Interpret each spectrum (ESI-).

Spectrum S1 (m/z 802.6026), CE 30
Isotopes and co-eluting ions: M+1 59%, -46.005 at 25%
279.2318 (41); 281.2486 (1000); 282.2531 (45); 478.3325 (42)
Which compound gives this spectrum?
No annotation. Retention time: 21.4 min.

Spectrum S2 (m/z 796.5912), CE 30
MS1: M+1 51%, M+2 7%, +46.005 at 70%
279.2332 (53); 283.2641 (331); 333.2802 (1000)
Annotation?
Likely formula C45H84NO8P ([M-H]-, ion C45H83NO8P-). Class: Glycerophospholipids. Retention time: 22.7 min.
Peaks: 333.2802: C22H37O2- | 283.2641: C18H35O2- | 279.2332: C18H31O2-

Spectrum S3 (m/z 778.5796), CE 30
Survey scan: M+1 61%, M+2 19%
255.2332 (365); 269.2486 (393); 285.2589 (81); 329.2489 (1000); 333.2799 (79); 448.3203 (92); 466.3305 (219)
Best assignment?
Likely formula C45H82NO7P ([M-H]-, ion C45H81NO7P-). Class: Glycerophospholipids. Retention time: 21.7 min.
Peaks: 466.3305: C23H49NO6P- | 448.3203: C23H47NO5P- | 333.2799: C22H37O2- | 329.2489: C22H33O2- | 285.2589: C21H33- | 269.2486: C17H33O2- | 255.2332: C16H31O2-

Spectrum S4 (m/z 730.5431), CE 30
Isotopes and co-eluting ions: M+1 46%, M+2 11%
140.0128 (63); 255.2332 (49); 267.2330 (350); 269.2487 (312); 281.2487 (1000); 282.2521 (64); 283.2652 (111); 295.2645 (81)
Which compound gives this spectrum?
Lipid: PE 35:1 (C40H78NO8P, [M-H]-). Retention time: 21.4 min.
Peaks: 295.2645: C19H35O2- | 283.2652: C18H35O2- | 281.2487: C18H33O2- | 269.2487: C17H33O2- | 267.2330: C17H31O2- | 255.2332: C16H31O2- | 140.0128: C2H7NO4P-

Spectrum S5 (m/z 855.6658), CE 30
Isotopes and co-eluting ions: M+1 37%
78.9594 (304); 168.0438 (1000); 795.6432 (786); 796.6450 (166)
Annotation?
[M+HCOO]- of SM 42:3;O2, C47H91N2O6P. Retention time: 22.4 min.
Peaks: 795.6432: C46H88N2O6P- (loss of C2H4O2) | 168.0438: C4H11NO4P- | 78.9594: O3P-

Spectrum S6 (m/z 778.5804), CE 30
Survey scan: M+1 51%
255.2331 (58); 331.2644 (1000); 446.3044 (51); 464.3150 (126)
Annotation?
[M-H]- of PE O-40:5, C45H82NO7P. Retention time: 22.5 min.
Peaks: 464.3150: C23H47NO6P- | 446.3044: C23H45NO5P- | 331.2644: C22H35O2- | 255.2331: C16H31O2-

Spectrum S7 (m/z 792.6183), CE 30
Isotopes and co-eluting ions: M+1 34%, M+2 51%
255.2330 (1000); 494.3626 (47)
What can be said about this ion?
No confident match or formula. Retention time: 22.7 min.

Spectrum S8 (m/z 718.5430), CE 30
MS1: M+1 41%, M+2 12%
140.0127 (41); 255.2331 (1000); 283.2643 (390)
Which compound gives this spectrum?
[M-H]- of PE 16:0_18:0, C39H78NO8P (rule-based lipid annotation). The spectrum gives chain length, not branching or attachment site. Retention time: 22.4 min.
Peaks: 283.2643: C18H35O2- | 255.2331: C16H31O2- | 140.0127: C2H7NO4P-

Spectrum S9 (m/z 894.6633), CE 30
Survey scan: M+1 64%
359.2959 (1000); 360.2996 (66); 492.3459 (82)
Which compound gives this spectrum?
No annotation. Retention time: 21.7 min.

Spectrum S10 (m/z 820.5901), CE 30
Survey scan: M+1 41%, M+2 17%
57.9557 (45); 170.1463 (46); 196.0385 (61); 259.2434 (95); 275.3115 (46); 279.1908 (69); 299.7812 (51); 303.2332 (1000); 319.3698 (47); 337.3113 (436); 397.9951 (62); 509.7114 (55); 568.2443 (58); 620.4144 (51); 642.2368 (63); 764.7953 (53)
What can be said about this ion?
Fragments are those of a phosphatidylethanolamine. Mass fits PE 20:4_22:1, C47H84NO8P, as [M-H]-. Chain lengths come from the fragments; sn-positions and double-bond positions are open. Retention time: 22.0 min.
Peaks: 337.3113: C22H41O2- | 303.2332: C20H31O2- | 259.2434: C19H31- | 196.0385: C5H11NO5P-

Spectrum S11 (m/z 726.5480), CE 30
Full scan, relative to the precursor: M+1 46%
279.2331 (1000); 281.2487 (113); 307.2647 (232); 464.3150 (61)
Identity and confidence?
Likely formula C41H78NO7P ([M-H]-, ion C41H77NO7P-). Class: Glycerophospholipids. Retention time: 21.7 min.
Peaks: 464.3150: C23H47NO6P- | 307.2647: C20H35O2- | 281.2487: C18H33O2- | 279.2331: C18H31O2-

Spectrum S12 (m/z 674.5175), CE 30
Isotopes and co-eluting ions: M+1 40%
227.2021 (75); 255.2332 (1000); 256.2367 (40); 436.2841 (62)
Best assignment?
Likely formula C37H74NO7P ([M-H]-, ion C37H73NO7P-). Class: Glycerophospholipids. Retention time: 21.5 min.
Peaks: 436.2841: C21H43NO6P- | 255.2332: C16H31O2- | 227.2021: C14H27O2-

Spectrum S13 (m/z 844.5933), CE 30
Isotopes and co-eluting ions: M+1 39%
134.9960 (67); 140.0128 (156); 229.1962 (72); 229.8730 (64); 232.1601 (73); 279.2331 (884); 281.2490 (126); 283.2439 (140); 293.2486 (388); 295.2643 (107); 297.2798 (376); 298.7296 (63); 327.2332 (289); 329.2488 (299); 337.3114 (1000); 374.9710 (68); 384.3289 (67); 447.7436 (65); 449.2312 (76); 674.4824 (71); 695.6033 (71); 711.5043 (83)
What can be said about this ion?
Not annotated. Retention time: 21.3 min.

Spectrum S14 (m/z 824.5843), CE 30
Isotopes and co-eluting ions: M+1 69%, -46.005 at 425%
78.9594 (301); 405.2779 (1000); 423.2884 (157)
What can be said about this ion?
Composition C46H83NO9P-; not identified further. Retention time: 21.4 min.
Peaks: 423.2884: C21H44O6P- | 405.2779: C21H42O5P- | 78.9594: O3P-

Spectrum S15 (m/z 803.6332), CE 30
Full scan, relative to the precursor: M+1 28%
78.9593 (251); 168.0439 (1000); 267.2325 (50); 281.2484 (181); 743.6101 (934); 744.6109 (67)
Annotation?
sphingomyelin; SM 38:1;O2; C43H87N2O6P; [M+HCOO]-. Only the total of carbons and double bonds is known. Retention time: 22.2 min.
Peaks: 743.6101: C42H84N2O6P- (loss of C2H4O2) | 281.2484: C18H33O2- | 267.2325: C17H31O2- | 168.0439: C4H11NO4P- | 78.9593: O3P-

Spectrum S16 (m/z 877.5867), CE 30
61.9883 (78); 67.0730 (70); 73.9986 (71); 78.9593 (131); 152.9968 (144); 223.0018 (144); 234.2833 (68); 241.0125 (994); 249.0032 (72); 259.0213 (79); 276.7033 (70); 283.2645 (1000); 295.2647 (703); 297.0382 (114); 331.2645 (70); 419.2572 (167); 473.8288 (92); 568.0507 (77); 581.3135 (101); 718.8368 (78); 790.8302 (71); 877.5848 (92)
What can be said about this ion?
Likely formula C46H87O13P ([M-H]-, ion C46H86O13P-). Class: Glycerophospholipids. Retention time: 21.6 min.
Peaks: 877.5848: precursor | 419.2572: C21H40O6P- | 331.2645: C22H35O2- | 297.0382: C9H14O9P- | 295.2647: C19H35O2- | 283.2645: C18H35O2- | 241.0125: C6H10O8P- | 223.0018: C6H8O7P- | 152.9968: C3H6O5P- | 78.9593: O3P-

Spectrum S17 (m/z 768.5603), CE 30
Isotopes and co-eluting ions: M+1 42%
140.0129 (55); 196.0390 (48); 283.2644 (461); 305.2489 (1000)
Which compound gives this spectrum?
Likely formula C43H80NO8P ([M-H]-, ion C43H79NO8P-). Class: Glycerophospholipids. Retention time: 21.8 min.
Peaks: 305.2489: C20H33O2- | 283.2644: C18H35O2- | 196.0390: C5H11NO5P- | 140.0129: C2H7NO4P-

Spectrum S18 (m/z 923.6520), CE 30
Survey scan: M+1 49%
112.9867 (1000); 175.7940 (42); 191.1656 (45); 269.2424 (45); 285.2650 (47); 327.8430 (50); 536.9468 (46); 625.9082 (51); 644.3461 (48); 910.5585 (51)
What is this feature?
No confident match or formula. Retention time: 22.0 min.

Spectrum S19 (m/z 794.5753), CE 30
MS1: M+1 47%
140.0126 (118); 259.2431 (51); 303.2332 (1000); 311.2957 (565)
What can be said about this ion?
Head-group and chain ions give phosphatidylethanolamine: PE 20:0_20:4, C45H82NO8P, [M-H]-. Chain lengths come from the fragments; sn-positions and double-bond positions are open. Retention time: 22.1 min.
Peaks: 311.2957: C20H39O2- | 303.2332: C20H31O2- | 259.2431: C19H31- | 140.0126: C2H7NO4P-

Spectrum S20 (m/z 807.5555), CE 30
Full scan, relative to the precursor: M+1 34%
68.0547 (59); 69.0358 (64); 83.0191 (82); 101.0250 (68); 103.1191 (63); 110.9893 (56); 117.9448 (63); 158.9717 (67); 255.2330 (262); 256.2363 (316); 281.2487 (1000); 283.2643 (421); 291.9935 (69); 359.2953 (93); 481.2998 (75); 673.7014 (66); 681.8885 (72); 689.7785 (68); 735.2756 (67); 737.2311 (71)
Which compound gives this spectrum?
Not annotated. Retention time: 22.3 min.

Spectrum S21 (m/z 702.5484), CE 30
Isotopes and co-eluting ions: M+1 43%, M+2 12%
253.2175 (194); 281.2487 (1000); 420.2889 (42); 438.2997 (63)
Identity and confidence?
Likely formula C39H78NO7P ([M-H]-, ion C39H77NO7P-). Class: Glycerophospholipids. Retention time: 21.8 min.
Peaks: 438.2997: C21H45NO6P- | 420.2889: C21H43NO5P- | 281.2487: C18H33O2- | 253.2175: C16H29O2-

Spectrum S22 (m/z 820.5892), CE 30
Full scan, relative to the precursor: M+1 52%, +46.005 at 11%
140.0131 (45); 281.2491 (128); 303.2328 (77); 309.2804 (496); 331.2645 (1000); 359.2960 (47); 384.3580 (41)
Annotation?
phosphatidylethanolamine; PE 20:1_22:4; C47H84NO8P; [M-H]-. Double-bond positions are not determined. Retention time: 21.4 min.
Peaks: 359.2960: C24H39O2- | 331.2645: C22H35O2- | 309.2804: C20H37O2- | 303.2328: C20H31O2- | 281.2491: C18H33O2-

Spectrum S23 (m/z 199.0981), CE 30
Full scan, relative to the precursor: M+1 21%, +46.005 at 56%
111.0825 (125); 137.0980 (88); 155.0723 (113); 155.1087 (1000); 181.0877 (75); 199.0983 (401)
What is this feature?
Likely formula C10H16O4 ([M-H]-, ion C10H15O4-). Retention time: 21.9 min.
Peaks: 199.0983: precursor | 181.0877: C10H13O3- (loss of H2O) | 155.1087: C9H15O2- (loss of CO2) | 155.0723: C8H11O3- (loss of C2H4O) | 137.0980: C9H13O- (loss of CH2O3) | 111.0825: C7H11O- (loss of C3H4O3)
Candidates for C10H16O4 [M-H]-, with the chance of each: 2,7-dimethyloct-4-enedioic acid, CC(CC=CCC(C)C(=O)O)C(=O)O 0.05 | 2,6R-Dimethyl-2E-octen-1,8-dioic acid, CC(=CCCC(C)CC(=O)O)C(=O)O 0.05 | not listed 0.90

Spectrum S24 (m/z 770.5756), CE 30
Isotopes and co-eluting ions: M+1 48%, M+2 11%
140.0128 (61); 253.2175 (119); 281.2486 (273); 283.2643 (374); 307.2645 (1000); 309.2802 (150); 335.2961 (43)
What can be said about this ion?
Likely formula C43H82NO8P ([M-H]-, ion C43H81NO8P-). Retention time: 22.4 min.
Peaks: 335.2961: C22H39O2- | 309.2802: C20H37O2- | 307.2645: C20H35O2- | 283.2643: C18H35O2- | 281.2486: C18H33O2- | 253.2175: C16H29O2- | 140.0128: C2H7NO4P-

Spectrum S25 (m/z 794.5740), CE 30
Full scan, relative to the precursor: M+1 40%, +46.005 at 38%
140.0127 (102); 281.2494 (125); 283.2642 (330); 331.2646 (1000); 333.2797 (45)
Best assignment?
Lipid: PE 18:0_22:4 (C45H82NO8P, [M-H]-). Retention time: 21.5 min.
Peaks: 333.2797: C22H37O2- | 331.2646: C22H35O2- | 283.2642: C18H35O2- | 281.2494: C18H33O2- | 140.0127: C2H7NO4P-

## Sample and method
Species: Homo sapiens
Mass spectrometer: Thermo Q Exactive Orbitrap
Sample: strain: MiaPaCa-2; extract: methanol/MTBE/water lipid extraction (upper MTBE phase); material: pancreatic cancer cells; chromatography: Reversed phase; Cadenza CD-C18 HPLC column (3.0 μm) 2.0 mm i.d. x 150 mm length (Imtakt, CD025)
Study: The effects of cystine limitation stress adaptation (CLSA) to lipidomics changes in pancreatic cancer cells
